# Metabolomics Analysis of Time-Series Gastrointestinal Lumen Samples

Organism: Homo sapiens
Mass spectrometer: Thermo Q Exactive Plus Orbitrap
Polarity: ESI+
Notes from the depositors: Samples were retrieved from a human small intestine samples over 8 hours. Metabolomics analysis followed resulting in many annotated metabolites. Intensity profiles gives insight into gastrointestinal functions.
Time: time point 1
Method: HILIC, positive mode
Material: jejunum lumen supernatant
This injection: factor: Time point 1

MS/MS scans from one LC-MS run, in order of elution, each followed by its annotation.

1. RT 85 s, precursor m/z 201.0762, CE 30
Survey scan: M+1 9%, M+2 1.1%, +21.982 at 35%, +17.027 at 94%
81.0337 8 C5H5O+ loss of C4H8O4
109.0286 100 C6H5O2+ loss of C3H8O3
Call: Composition C9H13O5+; not identified further. Estimated probability 0.98.
Chance of each structure for C9H12O5 [M+H]+: 7% dimethyl (1R,2R)-4-oxocyclopentane-1,2-dicarboxylate, COC(=O)C1CC(=O)CC1C(=O)OC; 6% [(2S,6R)-2-methoxy-5-oxo-2H-pyran-6-yl]methyl acetate, COC1C=CC(=O)C(COC(C)=O)O1; 87% something else

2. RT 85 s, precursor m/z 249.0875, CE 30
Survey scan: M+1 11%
109.0286 4
177.0550 10 C10H9O3+ loss of C2H4N2O
189.0550 100 C11H9O3+ loss of CH4N2O
Call: Composition C12H13N2O4+; not identified further. Estimated probability 0.96.

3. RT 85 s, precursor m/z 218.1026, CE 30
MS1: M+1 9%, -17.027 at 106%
109.0286 100 C6H5O2+ loss of C3H11NO3
201.0762 3
Call: Composition C9H16NO5+; not identified further. Estimated probability 0.98.

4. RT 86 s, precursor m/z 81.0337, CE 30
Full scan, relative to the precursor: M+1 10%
53.0390 93 C4H5+ loss of CO
54.0343 3
81.0336 100 C5H5O+ (precursor)
Call: Composition C5H5O+; not identified further. Estimated probability 1.00.

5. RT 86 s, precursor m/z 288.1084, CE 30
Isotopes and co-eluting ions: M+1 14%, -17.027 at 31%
81.0334 5 C5H5O+
109.0286 100 C6H5O2+ loss of C6H13NO5
271.0810 7 C12H15O7+ loss of NH3
Call: Likely formula C12H14O7 ([M+NH4]+, ion C12H18NO7+). Estimated probability 0.97.
Chance of each structure for C12H14O7 [M+NH4]+: 9% CC(O)(CC(=O)O)CC(=O)OCc1ccc(C=O)o1 (in silico); 4% CC(=O)OCc1ccc(C(OC(C)=O)OC(C)=O)o1 (in silico); 3% CC(=O)OC1C=C(C=O)C(OC(C)=O)C1OC(C)=O; 84% something else

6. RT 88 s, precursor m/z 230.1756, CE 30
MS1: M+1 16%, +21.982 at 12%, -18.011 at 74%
69.0701 4 C5H9+ loss of C7H15NO3
81.0701 4 C6H9+ loss of C6H15NO3
83.0856 6 C6H11+ loss of C6H13NO3
97.0648 3
149.1328 16 C11H17+ loss of CH7NO3
166.1593 16 C11H20N+ loss of CH2O2 + H2O
167.1434 8 C11H19O+ loss of CH5NO2
184.1698 6 C11H22NO+ loss of CH2O2
212.1650 100 C12H22NO2+ loss of H2O
Call: Likely formula C12H23NO3 ([M+H]+, ion C12H24NO3+). Likely class: Fatty Acyls. Estimated probability 0.98.
Chance of each structure for C12H23NO3 [M+H]+: 21% 12-amino-12-oxododecanoic acid, NC(=O)CCCCCCCCCCC(=O)O (in silico); 79% something else

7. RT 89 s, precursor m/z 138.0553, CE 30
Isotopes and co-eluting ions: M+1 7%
96.0445 3 C5H6NO+ loss of C2H2O
108.8622 1
109.0523 4 C6H7NO+•
110.0601 5 C6H8NO+ loss of CO
120.0452 5 C7H6NO+ loss of H2O
120.0809 1
123.0677 1
138.0552 100 C7H8NO2+ (precursor)
Call: Composition C7H8NO2+; not identified further. Estimated probability 1.00.

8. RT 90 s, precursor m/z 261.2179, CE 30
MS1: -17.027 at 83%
94.9737 5
122.8385 5
186.1376 5
198.1491 100 C11H20NO2+ loss of C2H9NO
199.2071 12
207.1130 7
215.0457 5
216.1595 8 C11H22NO3+ loss of C2H7N
Call: Composition C13H29N2O3+; not identified further. This ion alone may not settle the call. Estimated probability 0.98.

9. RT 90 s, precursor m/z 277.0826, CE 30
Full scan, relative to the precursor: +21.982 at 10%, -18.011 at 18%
81.0336 6 C5H5O+ loss of C8H8N2O4
96.0446 4
109.0285 27 C6H5O2+ loss of C7H8N2O3
121.0287 14 C7H5O2+ loss of C6H8N2O3
138.0553 100 C7H8NO2+ loss of C6H5NO3
164.0340 17 C8H6NO3+ loss of C5H7NO2
189.0558 5 C11H9O3+ loss of C2H4N2O2
217.0501 9 C12H9O4+ loss of CH4N2O
234.0766 81 C12H12NO4+ loss of HNCO
260.0566 15 C13H10NO5+ loss of NH3
Call: Ion formula probably C13H13N2O5+. Estimated probability 0.80.
Chance of each structure for C13H12N2O5 [M+H]+: 33% COc1ccc(C=C2C(=O)NC(=O)N=C2O)cc1OC; 5% COc1ccc(C=C2C(=O)NC(=O)N=C2O)c(OC)c1; 3% ethyl 4-(2,4,6-trioxo-1,3-diazinan-1-yl)benzoate, CCOC(=O)c1ccc(N2C(=O)CC(=O)NC2=O)cc1; 59% something else

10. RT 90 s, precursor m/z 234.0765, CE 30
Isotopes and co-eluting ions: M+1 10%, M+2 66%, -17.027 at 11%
108.0446 30 C6H6NO+ loss of C6H6O3
126.0553 17 C6H8NO2+ loss of C6H4O2
136.0398 10 C7H6NO2+ loss of C5H6O2
138.0552 35 C7H8NO2+ loss of C5H4O2
160.0760 3 C10H10NO+ loss of C2H2O3
188.0712 17 C11H10NO2+ loss of CH2O2
190.0867 3 C11H12NO2+ loss of CO2
206.0816 26 C11H12NO3+ loss of CO
216.0662 18 C12H10NO3+ loss of H2O
234.0765 100 C12H12NO4+ (precursor)
Call: Composition C12H12NO4+; not identified further. Estimated probability 0.97.

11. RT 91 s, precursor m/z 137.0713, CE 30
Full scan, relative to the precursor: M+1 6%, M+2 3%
95.0606 59 C5H7N2+ loss of C2H2O
96.0445 12 C5H6NO+ loss of C2H3N
137.0712 100 C7H9N2O+ (precursor)
Call: Composition C7H9N2O+; not identified further. Estimated probability 0.98.

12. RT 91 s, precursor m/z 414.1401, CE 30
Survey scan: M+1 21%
81.0337 27 C5H5O+
85.0286 5 C4H5O2+
97.0285 4
109.0286 100 C6H5O2+
127.0392 23 C6H7O3+
177.0550 6 C10H9O3+
189.0550 10 C11H9O3+
207.0655 8 C11H11O4+
235.0607 33 C12H11O5+ loss of C6H13NO5
253.0700 5
Call: Likely formula C18H20O10 ([M+NH4]+, ion C18H24NO10+). Estimated probability 0.94.

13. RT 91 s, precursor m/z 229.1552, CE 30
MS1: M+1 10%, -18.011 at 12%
61.0399 4
93.0701 9 C7H9+ loss of C4H12N2O3
107.0857 56 C8H11+ loss of C3H10N2O3
109.1014 5 C8H13+ loss of C3H8N2O3
123.1171 100 C9H15+ loss of C2H6N2O3
133.1014 12 C10H13+ loss of CH8N2O3
151.1121 28 C10H15O+ loss of CH6N2O2
169.1227 28 C10H17O2+ loss of CH4N2O
211.1446 5 C11H19N2O2+ loss of H2O
Call: Composition C11H21N2O3+; not identified further. Estimated probability 0.99.

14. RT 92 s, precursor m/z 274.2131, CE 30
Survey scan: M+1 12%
93.0701 4 C7H9+ loss of C6H19N3O3
106.0863 3
107.0858 36 C8H11+ loss of C5H17N3O3
123.1171 100 C9H15+ loss of C4H13N3O3
133.1012 9 C10H13+ loss of C3H15N3O3
151.1121 32 C10H15O+ loss of C3H13N3O2
168.1385 3
169.1227 64 C10H17O2+ loss of C3H11N3O
211.1445 21 C11H19N2O2+ loss of C2H9NO
229.1552 26 C11H21N2O3+ loss of C2H7N
Call: Composition C13H28N3O3+; not identified further. This ion alone may not settle the call. Estimated probability 0.91.

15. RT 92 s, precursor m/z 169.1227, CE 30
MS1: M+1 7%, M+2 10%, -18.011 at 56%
81.0700 20 C6H9+ loss of C4H8O2
93.0701 29 C7H9+ loss of C3H8O2
95.0494 4 C6H7O+ loss of C4H10O
95.0854 4 C7H11+ loss of C3H6O2
107.0857 100 C8H11+ loss of C2H6O2
109.1014 15 C8H13+ loss of C2H4O2
111.0807 5 C7H11O+ loss of C3H6O
123.1171 86 C9H15+ loss of CH2O2
133.1014 11 C10H13+ loss of 2 H2O
151.1120 8 C10H15O+ loss of H2O
Call: Composition C10H17O2+; not identified further. Estimated probability 1.00. Co-elutes with 13, which gives this ion as a fragment: possibly formed in the source.

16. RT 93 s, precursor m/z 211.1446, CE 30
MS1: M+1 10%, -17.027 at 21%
61.0400 33
93.0700 60 C7H9+ loss of C4H10N2O2
107.0858 67 C8H11+ loss of C3H8N2O2
109.1015 20 C8H13+ loss of C3H6N2O2
110.0968 21 C7H12N+ loss of C4H7NO2
133.1015 73 C10H13+ loss of CH6N2O2
150.1281 17 C10H16N+ loss of CH3NO2
151.1120 100 C10H15O+ loss of CH4N2O
168.1383 32 C10H18NO+ loss of HNCO
211.1449 23 C11H19N2O2+ (precursor)
Call: Composition C11H19N2O2+; not identified further. Estimated probability 0.99. May be an in-source fragment of 14.

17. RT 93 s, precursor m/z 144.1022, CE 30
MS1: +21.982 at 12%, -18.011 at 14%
69.0336 6 C4H5O+ loss of C3H9NO
126.0916 100 C7H12NO+ loss of H2O
144.1020 25 C7H14NO2+ (precursor)
Call: Composition C7H14NO2+; not identified further. Estimated probability 0.99.

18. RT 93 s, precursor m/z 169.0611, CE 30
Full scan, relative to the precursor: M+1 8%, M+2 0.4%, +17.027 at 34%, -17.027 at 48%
73.0398 9 C2H5N2O+ loss of C5H4O2
81.0336 5 C5H5O+ loss of C2H4N2O2
109.0286 100 C6H5O2+ loss of CH4N2O
152.0345 41 C7H6NO3+ loss of NH3
Call: Composition C7H9N2O3+; not identified further. Estimated probability 1.00.

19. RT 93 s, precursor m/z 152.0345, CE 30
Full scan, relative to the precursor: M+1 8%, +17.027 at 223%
81.0336 13 C5H5O+ loss of C2HNO2
109.0286 100 C6H5O2+ loss of HNCO
152.0345 8 C7H6NO3+ (precursor)
Call: Composition C7H6NO3+; not identified further. May be an in-source fragment. Estimated probability 0.98.

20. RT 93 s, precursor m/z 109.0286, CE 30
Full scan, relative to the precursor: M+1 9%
53.0390 54 C4H5+ loss of C2O2
81.0336 100 C5H5O+ loss of CO
109.0286 30 C6H5O2+ (precursor)
Call: Composition C6H5O2+; not identified further. Estimated probability 0.99.

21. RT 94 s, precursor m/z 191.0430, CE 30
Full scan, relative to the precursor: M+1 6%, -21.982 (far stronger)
173.1314 1
174.0166 1 C7H5NNaO3+ loss of NH3
191.0431 100 C7H8N2NaO3+ (precursor)
Call: Composition C7H8N2NaO3+; not identified further. This ion alone may not settle the call. Estimated probability 0.96.

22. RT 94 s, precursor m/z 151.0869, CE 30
89.0598 83
109.0287 9
109.0762 100 C6H9N2+ loss of C2H2O
110.0603 21 C6H8NO+ loss of C2H3N
133.0762 50 C8H9N2+ loss of H2O
151.0864 59 C8H11N2O+ (precursor)
Call: Likely formula C8H10N2O ([M+H]+, ion C8H11N2O+). Estimated probability 0.92.

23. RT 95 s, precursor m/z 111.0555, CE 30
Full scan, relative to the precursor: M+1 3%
69.0449 22 C3H5N2+ loss of C2H2O
70.0652 4
93.0449 74 C5H5N2+ loss of H2O
111.0555 100 C5H7N2O+ (precursor)
Call: Likely formula C5H6N2O ([M+H]+, ion C5H7N2O+). Likely class: Organooxygen compounds. Estimated probability 0.99.
Chance of each structure for C5H6N2O [M+H]+: 16% 1-(1H-imidazol-5-yl)ethanone, CC(=O)c1cnc[nH]1; 84% something else

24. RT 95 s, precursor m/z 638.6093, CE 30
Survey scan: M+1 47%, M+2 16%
283.2636 100 C18H35O2+
311.2949 94 C20H39O2+
638.6091 83 C40H80NO4+ (precursor)
Call: Composition C40H80NO4+; not identified further. Estimated probability 0.95.

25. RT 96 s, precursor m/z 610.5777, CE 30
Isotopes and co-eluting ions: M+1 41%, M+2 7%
255.2326 16 C16H31O2+
283.2636 100 C18H35O2+
311.2953 17 C20H39O2+
610.5778 48 C38H76NO4+ (precursor)
Call: Composition C38H76NO4+; not identified further. Estimated probability 1.00.

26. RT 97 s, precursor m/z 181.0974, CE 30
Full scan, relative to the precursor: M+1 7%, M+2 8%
109.0759 12 C6H9N2+ loss of C3H4O2
121.0762 33 C7H9N2+ loss of C2H4O2
122.0841 22 C7H10N2+•
124.0508 33
133.0768 19 C8H9N2+ loss of CH4O2
135.0920 60 C8H11N2+ loss of CH2O2
145.0763 12 C9H9N2+ loss of 2 H2O
150.0788 4
163.0869 82 C9H11N2O+ loss of H2O
181.0975 100 C9H13N2O2+ (precursor)
Call: Composition C9H13N2O2+; not identified further. Estimated probability 0.99.

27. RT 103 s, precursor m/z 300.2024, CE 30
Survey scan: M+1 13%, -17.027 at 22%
89.0599 100 C4H9O2+ (piece *CCOCCO)
133.0861 59 C6H13O3+ (piece *CCOCCOCCO)
177.1129 17
283.1756 57 C12H27O7+ loss of NH3
Call: C12H26O7, seen as [M+NH4]+; assigned to Hexaethylene glycol, OCCOCCOCCOCCOCCOCCO. Likely class: Organooxygen compounds. Estimated probability 0.95.
Chance of each structure for C12H26O7 [M+NH4]+: 95% Hexaethylene glycol, OCCOCCOCCOCCOCCOCCO; 5% something else

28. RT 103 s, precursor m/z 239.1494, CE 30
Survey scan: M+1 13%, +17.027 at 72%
89.0599 100 C4H9O2+ loss of C6H14O4
107.0701 4 C4H11O3+ loss of C6H12O3
133.0862 43 C6H13O3+ loss of C4H10O3
177.1127 5 C8H17O4+ loss of C2H6O2
239.1496 12 C10H23O6+ (precursor)
Call: Composition C10H23O6+; not identified further. Likely class: Organooxygen compounds. Estimated probability 1.00.

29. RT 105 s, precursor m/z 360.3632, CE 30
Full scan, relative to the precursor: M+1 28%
58.0655 13 C3H8N+
91.0544 31 C7H7+
119.0860 3 C9H11+
197.1045 3
197.1252 2
200.8560 1
268.3011 17 C18H38N+ loss of C7H8
304.1821 1
360.3632 100 C25H46N+ (precursor)
Call: Composition C25H46N+; not identified further. Likely class: Benzene and substituted derivatives. Estimated probability 1.00.

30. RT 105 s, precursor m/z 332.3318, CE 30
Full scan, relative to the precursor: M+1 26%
58.0655 10 C3H8N+
91.0544 28 C7H7+
119.0858 28 C9H11+
212.2383 5 C14H30N+ loss of C9H12
240.2689 15 C16H34N+ loss of C7H8
332.3316 100 C23H42N+ (precursor)
Call: Ion formula probably C23H42N+. Estimated probability 0.79.

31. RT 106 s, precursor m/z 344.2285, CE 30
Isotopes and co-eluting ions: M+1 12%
87.0443 5 C4H7O2+
89.0598 100 C4H9O2+ (piece *CCOCCO)
107.0705 5 C4H11O3+ (piece *OCCOCCO)
133.0862 75 C6H13O3+ (piece *CCOCCOCCO)
177.1127 19 C8H17O4+ (piece *CCOCCOCCOCCO)
327.2023 47 C14H31O8+ loss of NH3
Call: C14H30O8, seen as [M+NH4]+; assigned to heptaethylene glycol, OCCOCCOCCOCCOCCOCCOCCO. Likely class: Organooxygen compounds. Estimated probability 0.96.
Chance of each structure for C14H30O8 [M+NH4]+: 96% heptaethylene glycol, OCCOCCOCCOCCOCCOCCOCCO; 4% something else

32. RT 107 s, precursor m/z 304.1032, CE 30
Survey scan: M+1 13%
69.0337 12 C4H5O+
85.0285 100 C4H5O2+
97.0288 19 C5H5O2+
99.0443 15 C5H7O2+
125.0234 46 C6H5O3+ loss of C6H13NO5
127.0392 71 C6H7O3+ loss of C6H11NO5
145.0499 99 C6H9O4+ loss of C6H9NO4
163.0602 20 C6H11O5+ loss of C6H7NO3
269.0662 90 C12H13O7+ loss of H2O + NH3
287.0759 26 C12H15O8+ loss of NH3
Call: Likely formula C12H14O8 ([M+NH4]+, ion C12H18NO8+). Estimated probability 0.94.
Chance of each structure for C12H14O8 [M+NH4]+: 11% O=Cc1ccc(C2OCC3OC(O)C(O)C(O)C3O2)o1 (in silico); 89% something else

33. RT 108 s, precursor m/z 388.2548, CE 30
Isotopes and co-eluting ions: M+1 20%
89.0599 100 C4H9O2+ (piece *CCOCCO)
133.0862 65 C6H13O3+ (piece *CCOCCOCCO)
177.1125 23 C8H17O4+ (piece *CCOCCOCCOCCO)
371.2280 40 C16H35O9+ loss of NH3
Call: C16H34O9, seen as [M+NH4]+; assigned to Octaethylene glycol, OCCOCCOCCOCCOCCOCCOCCOCCO. Likely class: Organooxygen compounds. Estimated probability 0.92.
Chance of each structure for C16H34O9 [M+NH4]+: 92% Octaethylene glycol, OCCOCCOCCOCCOCCOCCOCCOCCO; 8% something else

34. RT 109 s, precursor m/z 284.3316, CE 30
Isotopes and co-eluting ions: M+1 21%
60.0811 2 C3H10N+
71.0796 1
71.0843 1
89.0597 1
284.3317 100 C19H42N+ (precursor)
Call: Likely formula C19H42N ([M]+, ion C19H42N+). Likely class: Organonitrogen compounds. Estimated probability 0.96.
Chance of each structure for C19H42N [M]+: 30% cetrimonium, CCCCCCCCCCCCCCCC[N+](C)(C)C; 5% trimethyl(4,8,12-trimethyltridecyl)azanium, CC(C)CCCC(C)CCCC(C)CCC[N+](C)(C)C; 65% something else

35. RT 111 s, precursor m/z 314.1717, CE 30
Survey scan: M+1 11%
109.0284 6 C6H5O2+
197.0924 3
211.1084 51 C10H15N2O3+ loss of C4H9NO2
269.1138 100 C12H17N2O5+ loss of C2H7N
314.1710 3 C14H24N3O5+ (precursor)
Call: Composition C14H24N3O5+; not identified further. Estimated probability 0.95.

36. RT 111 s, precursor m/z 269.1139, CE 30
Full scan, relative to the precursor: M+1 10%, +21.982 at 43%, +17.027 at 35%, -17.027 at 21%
114.0548 7 C5H8NO2+ loss of C7H9NO3
128.0705 3
142.0864 7 C7H12NO2+ loss of C5H5NO3
183.1136 6 C9H15N2O2+ loss of C3H2O3
197.0926 13 C9H13N2O3+ loss of C3H4O2
211.1081 100 C10H15N2O3+ loss of C2H2O2
269.1137 53 C12H17N2O5+ (precursor)
Call: Composition C12H17N2O5+; not identified further. Estimated probability 0.98.

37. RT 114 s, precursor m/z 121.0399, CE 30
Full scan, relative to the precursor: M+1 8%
66.0341 3 C4H4N+ loss of C2HNO
93.0450 43 C5H5N2+ loss of CO
121.0399 100 C6H5N2O+ (precursor)
Call: Composition C6H5N2O+; not identified further. Estimated probability 1.00.
Chance of each structure for C6H4N2O [M+H]+: 4% 2-formylpyrrole-1-carbonitrile, N#Cn1cccc1C=O; 4% pyrrolo[1,2-a]imidazol-5-one, O=C1C=Cc2nccn21; 4% 5-formyl-1H-pyrrole-2-carbonitrile, N#Cc1ccc(C=O)[nH]1; 88% something else

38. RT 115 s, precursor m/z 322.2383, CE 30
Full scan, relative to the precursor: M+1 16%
86.0601 3
104.0709 9 C4H10NO2+
219.1749 100 C15H23O+ loss of C4H9NO2
Call: Composition C19H32NO3+; not identified further. Estimated probability 0.99.
